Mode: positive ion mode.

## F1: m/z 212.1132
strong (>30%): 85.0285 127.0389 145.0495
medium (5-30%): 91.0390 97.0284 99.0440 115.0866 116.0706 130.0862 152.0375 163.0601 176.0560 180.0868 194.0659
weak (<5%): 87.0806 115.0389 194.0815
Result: Likely formula C7H14O6 ([M+NH4]+, ion C7H18NO6+). Estimated probability 0.96. Eluted at 52 s.
Peak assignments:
  85.0285 = C4H5O2+
  91.0390 = C3H7O3+
  97.0284 = C5H5O2+
  99.0440 = C5H7O2+
  127.0389 = C6H7O3+ loss of CH11NO3
  145.0495 = C6H9O4+ loss of CH9NO2
  163.0601 = C6H11O5+ loss of CH7NO
  180.0868 = C6H14NO5+ loss of CH4O
Structure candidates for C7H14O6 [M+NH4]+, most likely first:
  Methyl beta-galactoside, COC1OC(CO)C(O)C(O)C1O, p=0.49
  1-(5-hydroxy-4-methoxy-1,3-dioxan-2-yl)ethane-1,2-diol, COC1OC(C(O)CO)OCC1O, p=0.11
  not listed, p=0.40

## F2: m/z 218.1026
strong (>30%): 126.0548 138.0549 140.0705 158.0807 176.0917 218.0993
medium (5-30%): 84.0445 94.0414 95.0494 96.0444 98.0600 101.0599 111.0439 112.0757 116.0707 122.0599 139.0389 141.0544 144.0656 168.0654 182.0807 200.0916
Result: Composition C9H16NO5+; not identified further. Estimated probability 1.00. Eluted at 55 s.
Peak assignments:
  84.0445 = C4H6NO+
  94.0414 = C6H6O+•
  95.0494 = C6H7O+
  96.0444 = C5H6NO+
  98.0600 = C5H8NO+
  101.0599 = C5H9O2+
  111.0439 = C6H7O2+
  112.0757 = C6H10NO+
  116.0707 = C5H10NO2+
  122.0599 = C7H8NO+ loss of C2H8O4
  126.0548 = C6H8NO2+ loss of C3H8O3
  138.0549 = C7H8NO2+ loss of C2H8O3
  139.0389 = C7H7O3+ loss of C2H9NO2
  140.0705 = C7H10NO2+ loss of C2H6O3
  141.0544 = C7H9O3+ loss of C2H7NO2
  144.0656 = C6H10NO3+ loss of C3H6O2
  158.0807 = C7H12NO3+ loss of C2H4O2
  168.0654 = C8H10NO3+ loss of CH6O2
  176.0917 = C7H14NO4+ loss of C2H2O
  182.0807 = C9H12NO3+ loss of 2 H2O
  200.0916 = C9H14NO4+ loss of H2O

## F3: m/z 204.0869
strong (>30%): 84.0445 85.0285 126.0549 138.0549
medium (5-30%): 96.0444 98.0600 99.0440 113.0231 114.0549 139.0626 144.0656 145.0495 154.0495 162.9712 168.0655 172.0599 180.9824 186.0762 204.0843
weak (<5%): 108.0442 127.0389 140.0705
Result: Composition C8H14NO5+; not identified further. Estimated probability 1.00. Eluted at 55 s.
Peak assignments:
  84.0445 = C4H6NO+
  85.0285 = C4H5O2+
  96.0444 = C5H6NO+
  98.0600 = C5H8NO+
  99.0440 = C5H7O2+
  108.0442 = C6H6NO+ loss of C2H8O4
  113.0231 = C5H5O3+ loss of C3H9NO2
  114.0549 = C5H8NO2+ loss of C3H6O3
  126.0549 = C6H8NO2+ loss of C2H6O3
  127.0389 = C6H7O3+ loss of C2H7NO2
  138.0549 = C7H8NO2+ loss of CH6O3
  139.0626 = C7H9NO2+•
  140.0705 = C7H10NO2+ loss of CH2O2 + H2O
  144.0656 = C6H10NO3+ loss of C2H4O2
  145.0495 = C6H9O4+ loss of C2H5NO
  154.0495 = C7H8NO3+ loss of CH6O2
  168.0655 = C8H10NO3+ loss of 2 H2O
  172.0599 = C7H10NO4+ loss of CH4O
  186.0762 = C8H12NO4+ loss of H2O
  204.0843 = precursor

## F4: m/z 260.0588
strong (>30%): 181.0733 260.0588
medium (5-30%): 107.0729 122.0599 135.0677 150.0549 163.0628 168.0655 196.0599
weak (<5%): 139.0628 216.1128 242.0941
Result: Level 4: C10H13NO5S | [M+H]+. Eluted at 89 s.
Peak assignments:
  122.0599 = C7H8NO+
  135.0677 = C8H9NO+•
  150.0549 = C8H8NO2+
  163.0628 = C9H9NO2+•
  168.0655 = C8H10NO3+ loss of C2H4O2S
  181.0733 = C9H11NO3+•
  196.0599 = C9H10NO4+ loss of CH4OS
  260.0588 = precursor

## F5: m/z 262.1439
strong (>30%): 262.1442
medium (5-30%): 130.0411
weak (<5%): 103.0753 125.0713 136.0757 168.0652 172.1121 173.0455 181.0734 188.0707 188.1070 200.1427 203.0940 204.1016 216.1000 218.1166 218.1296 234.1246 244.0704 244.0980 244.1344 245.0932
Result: Composition C15H20NO3+; not identified further. Estimated probability 0.99. Eluted at 92 s.
Peak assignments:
  130.0411 = C9H6O+•
  136.0757 = C8H10NO+
  172.1121 = C12H14N+ loss of C3H6O3
  188.0707 = C11H10NO2+ loss of C4H10O
  200.1427 = C14H18N+ loss of CH2O3
  218.1166 = C13H16NO2+ loss of C2H4O
  262.1442 = precursor

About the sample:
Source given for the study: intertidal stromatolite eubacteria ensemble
Acquired on: Q Exactive
Material: pool water (dissolved organic matter)
Method: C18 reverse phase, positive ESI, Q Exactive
Site: S1
Setting: stromatolite barrage pool
Study: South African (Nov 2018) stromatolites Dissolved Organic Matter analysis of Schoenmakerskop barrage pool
